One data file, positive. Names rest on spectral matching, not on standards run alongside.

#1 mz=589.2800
>40% | 258.1074 329.1452
10-40% | 129.0684 261.1425 201.0870 [C8H13N2O4+] 102.0591 148.0626 [C6H6N5+] 259.1124 185.1271 197.1271 [C8H15N5O+•] 129.1049 157.1358 230.1112 [C7H14N6O3+•] 326.1665 [C10H24N5O7+] 414.2313 301.1502 330.1444 86.1015
<10% | 101.0751 272.1251 [C11H18N3O5+] 442.2277 242.1487 397.2039 [C13H29N6O8+] 173.0908 201.1230 [C9H17N2O3+] 243.1355 [C12H15N6+] 296.1586 284.1240 [C12H18N3O5+]
Call: C24H41N6O11+; most likely C24H40N6O11 as [M+H]+. No structure assigned. Estimated probability 0.95. Retention 2.7 min.

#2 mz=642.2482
>40% | 253.1284 156.0783 235.1182
10-40% | 642.2488 [C29H36N7O10+ precursor] 254.1303 110.0753
<10% | 207.1243 [C10H15N4O+] 185.0935 236.1246 275.1039 169.0968 [C8H13N2O2+] 244.1302 147.0779 453.2486 247.1066 157.0820 302.0949 [C6H16N5O9+]
Call: C29H36N7O10+; most likely C29H35N7O10 as [M+H]+. No structure assigned. Estimated probability 0.96. Retention 2.7 min.
Candidates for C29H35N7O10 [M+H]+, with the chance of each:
O=C(O)CC(NC(=O)C(Cc1ccc(O)cc1)NC(=O)C1CCC(=O)N1)C(=O)N1CCCC1C(=O)NC(Cc1cnc[nH]1)C(=O)O (in silico) 22%
none of these 78%

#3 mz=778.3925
>40% | 578.2790 [C22H40N7O11+] 211.1443 [C11H19N2O2+]
10-40% | 368.1435 [C28H18N+] 183.1497 [C10H19N2O+] 579.2813 374.2036 503.2462 [C20H35N6O9+] 201.1241 [C9H17N2O3+] 298.1730 [C9H24N5O6+] 293.1129 [C14H17N2O5+] 173.1295 [C8H17N2O2+] 475.2541 778.3989 [C36H56N7O12+ precursor]
<10% | 375.1690 375.2127 369.1440 229.1544 [C11H21N2O3+] 205.0864 [C12H13O3+] 776.3778 258.1089 215.1415 120.0832 580.2816 212.1446 [C15H18N+] 136.0781 265.1117 240.1332 411.2565
Call: C36H56N7O12+; most likely C36H55N7O12 as [M+H]+. No structure assigned. Estimated probability 0.95. Retention 3.4 min.

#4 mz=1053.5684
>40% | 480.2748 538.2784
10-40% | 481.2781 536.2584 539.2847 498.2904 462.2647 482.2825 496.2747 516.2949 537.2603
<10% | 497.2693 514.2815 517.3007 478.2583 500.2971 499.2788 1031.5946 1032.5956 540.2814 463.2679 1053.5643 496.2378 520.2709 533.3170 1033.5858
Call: Ion formula probably C52H90N2NaO14S2+. Estimated probability 0.65. Retention 4.3 min.

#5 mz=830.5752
>40% | 389.2669 [C24H37O4+] 353.2456 424.3023 [C31H38N+] 371.2574 [C24H35O3+]
10-40% | 354.2517 390.2687 425.3107 [C21H45O8+] 335.2329 372.2601 407.2799 [C24H39O5+]
<10% | 373.2747 [C24H37O3+] 336.2410 355.2523 408.2870
Call: Ion formula C48H80NO10+; adduct and structure open. Another ion of the same compound would help confirm this. Estimated probability 0.94. Retention 5.1 min.

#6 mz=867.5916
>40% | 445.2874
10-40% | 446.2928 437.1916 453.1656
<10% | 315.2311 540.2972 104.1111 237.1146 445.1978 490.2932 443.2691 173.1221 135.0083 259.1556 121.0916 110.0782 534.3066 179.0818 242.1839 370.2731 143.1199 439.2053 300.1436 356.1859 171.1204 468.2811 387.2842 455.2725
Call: Ion formula C50H84NaO10+; adduct and structure open. Estimated probability 0.94. Retention 6.0 min.

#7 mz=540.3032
>40% | 184.0739 481.2304 [C23H39NaO7P+]
10-40% | 104.1103 146.9842 [C4H4O4P+] 482.2329 335.2562 [C19H36NaO3+] 540.3032 [C26H48NNaO7P+ precursor]
<10% | 483.2442 437.2039 86.1016
Call: Ion formula C26H48NNaO7P+; adduct and structure open. Estimated probability 0.99. Retention 6.1 min.

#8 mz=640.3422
>40% | 337.2727 [C21H37O3+] 188.0917 [C8H14NO4+]
10-40% | 152.0722 338.2762 556.3029 [C28H47NO8P+] 206.1041 220.0377 [C7H11NO5P+] 538.2914 [C28H45NO7P+]
<10% | 294.0686 140.0734 122.0637 189.0946 134.0638 170.0782 586.3126 [C29H49NO9P+] 604.3184 557.3223 91.0568 121.1032 106.0696
Call: C29H55NO12P+; most likely C29H54NO12P as [M+H]+. No structure assigned. Class: Glycerophospholipids. Estimated probability 0.95. Retention 6.2 min.
Candidates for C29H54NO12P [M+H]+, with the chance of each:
CCCCCC=CCC=CCCCCCCCC(=O)OCC(O)COP(=O)(O)OCCNCC1(O)OCC(O)C(O)C1O 44%
CCCCCC=CCC=CCCCCCCCC(=O)OC(CO)COP(=O)(O)OCCNCC1(O)OCC(O)C(O)C1O 27%
Hexosyl LPE 18:2, CCCCCC=CCC=CCCCCCCCC(=O)OC(CO)COP(=O)(O)OCCNC1OC(CO)C(O)C(O)C1O 6%
none of these 23%

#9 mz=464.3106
>40% | 292.2986 [C20H38N+]
10-40% | 310.3095 [C20H40NO+] 293.3030
<10% | 311.3103 98.9886 155.0119 390.2745 109.1055
Call: C23H46NO6P, seen as [M+H]+: LPE O-18:2. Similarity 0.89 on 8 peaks. Retention 6.9 min.

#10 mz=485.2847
>40% | 313.2725 [C19H37O3+]
10-40% | 314.2762 155.0123 98.9891
<10% | 173.0233
Call: Lipid LPG 16:0 (C22H45O9P, [M+H]+), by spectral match. Retention 6.9 min.

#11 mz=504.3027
>40% | 461.2622 [C21H43NaO7P+] 341.3031
10-40% | 195.0035 [C3H9NaO6P+] 462.2664 443.2513 [C21H41NaO6P+] 342.3042
<10% | 120.9706 381.2941
Call: [M+Na]+ of LPE 18:0, C23H48NO7P; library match, given at the level the spectrum supports. Branching and the place of the chain on the backbone are not determined. Retention 7.2 min.

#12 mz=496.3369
>40% | 184.0756 [C12H10NO+]
10-40% | 104.1116 155.0148 356.3177 [C21H42NO3+]
<10% | 125.0051 313.2761 355.3186 109.1103 86.1016 407.1936 235.1003 245.1174 [C15H17O3+] 186.0768 [C8H12NO4+] 135.0063 316.9487 326.2586 415.3122 237.1095 259.1111 137.0862 163.0156 [C5H8O4P+]
Call: Ion formula C24H51NO7P+; adduct and structure open. Class: Glycerophospholipids. Estimated probability 1.00. Retention 7.6 min.

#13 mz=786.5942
>40% | 184.0756 [C12H10NO+]
10-40% | 270.9766 135.0068 185.0775
<10% | 786.5868 236.1429 [C17H18N+] 251.1255 335.1896 146.9810 239.0829 [C12H16O3P+] 162.0538 455.2142 264.9657 401.2178 527.1973 573.2816 148.9858 425.1967 163.0720 183.0522 309.0516 648.3560 723.4909 469.0989 311.0120 437.2163 724.5040 381.1924
Call: Ion formula C44H85NO8P+; adduct and structure open. Estimated probability 1.00. Retention 11.3 min.

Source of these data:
Organism: Mus musculus
MS platform: maXis 4G
Sample: treatment: taurocholic acid gavage; extract: methanol-water (7:3); material: duodenum
Title: Bile acids gavage experiment
MassIVE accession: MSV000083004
